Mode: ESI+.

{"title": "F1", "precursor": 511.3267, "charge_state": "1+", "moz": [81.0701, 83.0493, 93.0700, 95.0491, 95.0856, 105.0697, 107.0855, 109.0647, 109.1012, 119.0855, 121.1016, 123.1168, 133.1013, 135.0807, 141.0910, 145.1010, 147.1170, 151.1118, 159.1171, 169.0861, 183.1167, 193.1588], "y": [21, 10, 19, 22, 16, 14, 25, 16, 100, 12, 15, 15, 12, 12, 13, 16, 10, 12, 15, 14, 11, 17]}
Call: Ion formula C28H47O8+; adduct and structure open. Estimated probability 0.99. Eluted at 10.2 min.
Fragment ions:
  193.1588 C13H21O+
  183.1167 C14H15+
  169.0861 C9H13O3+
  159.1171 C12H15+
  151.1118 C10H15O+
  147.1170 C11H15+
  145.1010 C11H13+
  141.0910 C8H13O2+
  135.0807 C9H11O+
  133.1013 C10H13+
  123.1168 C9H15+
  121.1016 C9H13+
  119.0855 C9H11+
  109.1012 C8H13+
  109.0647 C7H9O+
  107.0855 C8H11+
  105.0697 C8H9+
  95.0856 C7H11+
  95.0491 C6H7O+
  93.0700 C7H9+
  83.0493 C5H7O+
  81.0701 C6H9+

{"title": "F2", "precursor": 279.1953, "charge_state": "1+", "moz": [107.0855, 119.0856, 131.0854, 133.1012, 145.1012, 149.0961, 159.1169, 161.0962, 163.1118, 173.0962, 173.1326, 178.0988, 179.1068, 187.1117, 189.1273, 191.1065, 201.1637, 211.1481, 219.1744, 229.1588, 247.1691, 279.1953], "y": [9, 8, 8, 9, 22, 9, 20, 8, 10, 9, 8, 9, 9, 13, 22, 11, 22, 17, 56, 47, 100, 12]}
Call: Ion formula C17H27O3+; adduct and structure open. Estimated probability 1.00. Eluted at 10.2 min.
Fragment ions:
  279.1953 C17H27O3+ (precursor)
  247.1691 C16H23O2+ loss of CH4O
  229.1588 C16H21O+ loss of CH6O2
  219.1744 C15H23O+ loss of C2H4O2
  211.1481 C16H19+ loss of CH8O3
  201.1637 C15H21+ loss of C2H6O3
  191.1065 C12H15O2+ loss of C5H12O
  189.1273 C13H17O+ loss of C4H10O2
  179.1068 C11H15O2+
  173.1326 C13H17+
  163.1118 C11H15O+
  161.0962 C11H13O+
  159.1169 C12H15+
  149.0961 C10H13O+
  145.1012 C11H13+
  133.1012 C10H13+
  131.0854 C10H11+
  119.0856 C9H11+
  107.0855 C8H11+

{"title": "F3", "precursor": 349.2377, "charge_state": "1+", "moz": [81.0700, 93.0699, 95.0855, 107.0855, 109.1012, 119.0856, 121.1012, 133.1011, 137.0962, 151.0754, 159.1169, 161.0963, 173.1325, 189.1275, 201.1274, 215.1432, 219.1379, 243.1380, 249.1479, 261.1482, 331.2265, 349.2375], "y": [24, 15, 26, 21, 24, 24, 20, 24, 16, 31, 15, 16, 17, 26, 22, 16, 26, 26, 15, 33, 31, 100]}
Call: Ion formula C21H33O4+; adduct and structure open. Estimated probability 1.00. Eluted at 10.1 min.
Fragment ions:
  349.2375 C21H33O4+ (precursor)
  331.2265 C21H31O3+ loss of H2O
  261.1482 C16H21O3+ loss of C5H12O
  249.1479 C15H21O3+
  219.1379 C14H19O2+
  215.1432 C15H19O+
  201.1274 C14H17O+
  189.1275 C13H17O+
  173.1325 C13H17+
  161.0963 C11H13O+
  159.1169 C12H15+
  151.0754 C9H11O2+
  137.0962 C9H13O+
  133.1011 C10H13+
  121.1012 C9H13+
  119.0856 C9H11+
  109.1012 C8H13+
  107.0855 C8H11+
  95.0855 C7H11+
  93.0699 C7H9+
  81.0700 C6H9+

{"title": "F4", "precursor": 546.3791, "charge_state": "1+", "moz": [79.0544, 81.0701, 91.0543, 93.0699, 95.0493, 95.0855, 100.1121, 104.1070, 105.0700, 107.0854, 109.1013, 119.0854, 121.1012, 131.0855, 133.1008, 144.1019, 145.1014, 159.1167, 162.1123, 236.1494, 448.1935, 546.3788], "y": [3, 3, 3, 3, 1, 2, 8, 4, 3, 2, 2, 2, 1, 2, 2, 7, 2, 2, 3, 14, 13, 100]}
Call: [M+H]+ of LDGTS 22:6, C32H51NO6 (rule-based lipid annotation). Eluted at 10.1 min.
Fragment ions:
  546.3788 C32H52NO6+ (precursor)
  236.1494 C10H22NO5+
  162.1123 C7H16NO3+
  159.1167 C12H15+
  145.1014 C11H13+
  144.1019 C7H14NO2+
  133.1008 C10H13+
  131.0855 C10H11+
  121.1012 C9H13+
  119.0854 C9H11+
  109.1013 C8H13+
  107.0854 C8H11+
  105.0700 C8H9+
  100.1121 C6H14N+
  95.0855 C7H11+
  95.0493 C6H7O+
  93.0699 C7H9+
  91.0543 C7H7+
  81.0701 C6H9+
  79.0544 C6H7+

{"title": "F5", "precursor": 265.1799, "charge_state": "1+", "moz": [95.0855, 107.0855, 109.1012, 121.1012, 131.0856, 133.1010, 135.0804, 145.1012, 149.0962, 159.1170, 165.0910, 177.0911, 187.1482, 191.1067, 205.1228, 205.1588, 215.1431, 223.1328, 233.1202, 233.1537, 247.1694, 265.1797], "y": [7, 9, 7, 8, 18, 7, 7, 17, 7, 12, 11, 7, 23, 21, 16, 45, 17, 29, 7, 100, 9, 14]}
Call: C16H25O3+; most likely C16H24O3 as [M+H]+. No structure assigned. Estimated probability 0.87. Eluted at 10.0 min.
Fragment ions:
  265.1797 C16H25O3+ (precursor)
  247.1694 C16H23O2+ loss of H2O
  233.1537 C15H21O2+ loss of CH4O
  223.1328 C13H19O3+ loss of C3H6
  215.1431 C15H19O+ loss of CH6O2
  205.1588 C14H21O+ loss of C2H4O2
  205.1228 C13H17O2+ loss of C3H8O
  191.1067 C12H15O2+ loss of C4H10O
  187.1482 C14H19+ loss of C2H6O3
  177.0911 C11H13O2+ loss of C5H12O
  165.0910 C10H13O2+
  159.1170 C12H15+
  149.0962 C10H13O+
  145.1012 C11H13+
  135.0804 C9H11O+
  133.1010 C10H13+
  131.0856 C10H11+
  121.1012 C9H13+
  109.1012 C8H13+
  107.0855 C8H11+
  95.0855 C7H11+

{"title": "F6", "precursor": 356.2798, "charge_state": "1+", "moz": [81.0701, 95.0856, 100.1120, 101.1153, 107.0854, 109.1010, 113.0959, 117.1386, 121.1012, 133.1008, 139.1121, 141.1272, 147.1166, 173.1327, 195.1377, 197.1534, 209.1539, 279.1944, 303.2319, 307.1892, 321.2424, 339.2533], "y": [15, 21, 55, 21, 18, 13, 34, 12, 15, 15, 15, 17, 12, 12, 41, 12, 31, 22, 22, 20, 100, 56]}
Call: Ion formula C20H38NO4+; adduct and structure open. Estimated probability 1.00. Eluted at 10.2 min.
Fragment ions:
  339.2533 C20H35O4+ loss of NH3
  321.2424 C20H33O3+ loss of H2O + NH3
  303.2319 C20H31O2+ loss of 2 H2O + NH3
  209.1539 C13H21O2+
  197.1534 C12H21O2+
  195.1377 C12H19O2+
  173.1327 C13H17+
  147.1166 C11H15+
  141.1272 C9H17O+
  139.1121 C9H15O+
  133.1008 C10H13+
  121.1012 C9H13+
  113.0959 C7H13O+
  109.1010 C8H13+
  107.0854 C8H11+
  95.0856 C7H11+
  81.0701 C6H9+

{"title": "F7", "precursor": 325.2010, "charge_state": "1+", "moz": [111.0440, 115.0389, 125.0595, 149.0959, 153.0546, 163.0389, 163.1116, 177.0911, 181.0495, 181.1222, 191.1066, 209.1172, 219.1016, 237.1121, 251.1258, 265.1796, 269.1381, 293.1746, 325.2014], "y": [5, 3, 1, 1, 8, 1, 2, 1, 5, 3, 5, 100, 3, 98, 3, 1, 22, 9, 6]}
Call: Tentative composition C18H29O5+. Estimated probability 0.84. Eluted at 10.1 min.
Fragment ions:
  325.2014 C18H29O5+ (precursor)
  293.1746 C17H25O4+ loss of CH4O
  269.1381 C14H21O5+ loss of C4H8
  237.1121 C13H17O4+ loss of C5H12O
  209.1172 C12H17O3+
  191.1066 C12H15O2+
  181.0495 C9H9O4+
  153.0546 C8H9O3+
  111.0440 C6H7O2+

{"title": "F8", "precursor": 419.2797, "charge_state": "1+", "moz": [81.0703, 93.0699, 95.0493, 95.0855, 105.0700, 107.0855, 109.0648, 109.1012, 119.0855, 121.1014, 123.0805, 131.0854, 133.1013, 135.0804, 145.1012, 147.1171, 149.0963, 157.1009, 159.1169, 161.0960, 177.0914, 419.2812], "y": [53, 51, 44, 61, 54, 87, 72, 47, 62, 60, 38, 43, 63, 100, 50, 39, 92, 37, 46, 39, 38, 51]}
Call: C25H39O5+; most likely C25H38O5 as [M+H]+. No structure assigned. Estimated probability 0.83. Eluted at 10.1 min.
Fragment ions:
  419.2812 C25H39O5+ (precursor)
  177.0914 C11H13O2+
  161.0960 C11H13O+
  159.1169 C12H15+
  157.1009 C12H13+
  149.0963 C10H13O+
  147.1171 C11H15+
  145.1012 C11H13+
  135.0804 C9H11O+
  133.1013 C10H13+
  131.0854 C10H11+
  123.0805 C8H11O+
  121.1014 C9H13+
  119.0855 C9H11+
  109.1012 C8H13+
  109.0648 C7H9O+
  107.0855 C8H11+
  105.0700 C8H9+
  95.0855 C7H11+
  95.0493 C6H7O+
  93.0699 C7H9+
  81.0703 C6H9+

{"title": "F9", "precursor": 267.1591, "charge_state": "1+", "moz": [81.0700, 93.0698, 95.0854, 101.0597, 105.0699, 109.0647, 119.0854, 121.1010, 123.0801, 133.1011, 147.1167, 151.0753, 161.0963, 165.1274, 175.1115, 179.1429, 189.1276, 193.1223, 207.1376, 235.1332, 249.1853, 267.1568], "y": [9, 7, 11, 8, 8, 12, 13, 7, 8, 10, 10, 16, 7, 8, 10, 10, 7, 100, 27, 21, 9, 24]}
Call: Ion formula C15H23O4+; adduct and structure open. Estimated probability 1.00. Eluted at 10.1 min.
Fragment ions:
  267.1568 C15H23O4+ (precursor)
  235.1332 C14H19O3+ loss of CH4O
  207.1376 C13H19O2+ loss of C2H4O2
  193.1223 C12H17O2+ loss of C3H6O2
  189.1276 C13H17O+ loss of C2H6O3
  179.1429 C12H19O+ loss of C3H4O3
  175.1115 C12H15O+ loss of C3H8O3
  165.1274 C11H17O+
  161.0963 C11H13O+
  151.0753 C9H11O2+
  147.1167 C11H15+
  133.1011 C10H13+
  123.0801 C8H11O+
  121.1010 C9H13+
  119.0854 C9H11+
  109.0647 C7H9O+
  105.0699 C8H9+
  101.0597 C5H9O2+
  95.0854 C7H11+
  93.0698 C7H9+
  81.0700 C6H9+

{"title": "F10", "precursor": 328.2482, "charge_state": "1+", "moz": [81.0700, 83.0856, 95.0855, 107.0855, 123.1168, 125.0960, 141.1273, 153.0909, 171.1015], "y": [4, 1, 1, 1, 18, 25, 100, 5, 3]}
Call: Ion formula C18H34NO4+; adduct and structure open. Estimated probability 1.00. Eluted at 10.2 min.
Fragment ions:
  153.0909 C9H13O2+
  141.1273 C9H17O+
  125.0960 C8H13O+
  123.1168 C9H15+

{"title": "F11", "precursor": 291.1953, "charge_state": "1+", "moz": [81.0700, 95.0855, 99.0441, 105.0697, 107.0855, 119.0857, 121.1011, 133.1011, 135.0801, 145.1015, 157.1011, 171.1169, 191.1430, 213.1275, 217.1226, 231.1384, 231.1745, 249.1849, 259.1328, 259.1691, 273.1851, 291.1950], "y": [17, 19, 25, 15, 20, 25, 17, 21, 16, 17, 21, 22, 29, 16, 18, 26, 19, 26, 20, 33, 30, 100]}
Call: Ion formula C18H27O3+; adduct and structure open. Estimated probability 1.00. Eluted at 10.2 min.
Fragment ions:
  291.1950 C18H27O3+ (precursor)
  273.1851 C18H25O2+ loss of H2O
  259.1691 C17H23O2+ loss of CH4O
  249.1849 C16H25O2+ loss of C2H2O
  231.1745 C16H23O+ loss of C2H4O2
  231.1384 C15H19O2+ loss of C3H8O
  217.1226 C14H17O2+ loss of C4H10O
  213.1275 C15H17O+ loss of C3H10O2
  191.1430 C13H19O+
  171.1169 C13H15+
  157.1011 C12H13+
  145.1015 C11H13+
  135.0801 C9H11O+
  133.1011 C10H13+
  121.1011 C9H13+
  119.0857 C9H11+
  107.0855 C8H11+
  105.0697 C8H9+
  99.0441 C5H7O2+
  95.0855 C7H11+
  81.0700 C6H9+

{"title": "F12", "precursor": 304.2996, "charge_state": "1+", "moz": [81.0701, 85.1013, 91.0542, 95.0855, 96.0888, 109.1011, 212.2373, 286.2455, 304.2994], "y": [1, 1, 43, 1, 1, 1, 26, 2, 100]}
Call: [M]+ of C21H38N: Benzododecinium, CCCCCCCCCCCC[N+](C)(C)Cc1ccccc1, or an isomer much like it. Class: Benzene and substituted derivatives. Estimated probability 0.97. Eluted at 10.1 min.
Fragment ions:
  304.2994 C21H38N+ (precursor)
  212.2373 C14H30N+ loss of C7H8
  91.0542 C7H7+
Chance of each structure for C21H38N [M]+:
  Benzododecinium, CCCCCCCCCCCC[N+](C)(C)Cc1ccccc1 0.97
  other 0.03

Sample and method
Source given for the study: environmental samples
Mass spectrometer: Q Exactive
This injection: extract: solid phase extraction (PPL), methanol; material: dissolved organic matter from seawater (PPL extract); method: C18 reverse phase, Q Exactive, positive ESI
Data set: Lab ETNP 2017 and 2018
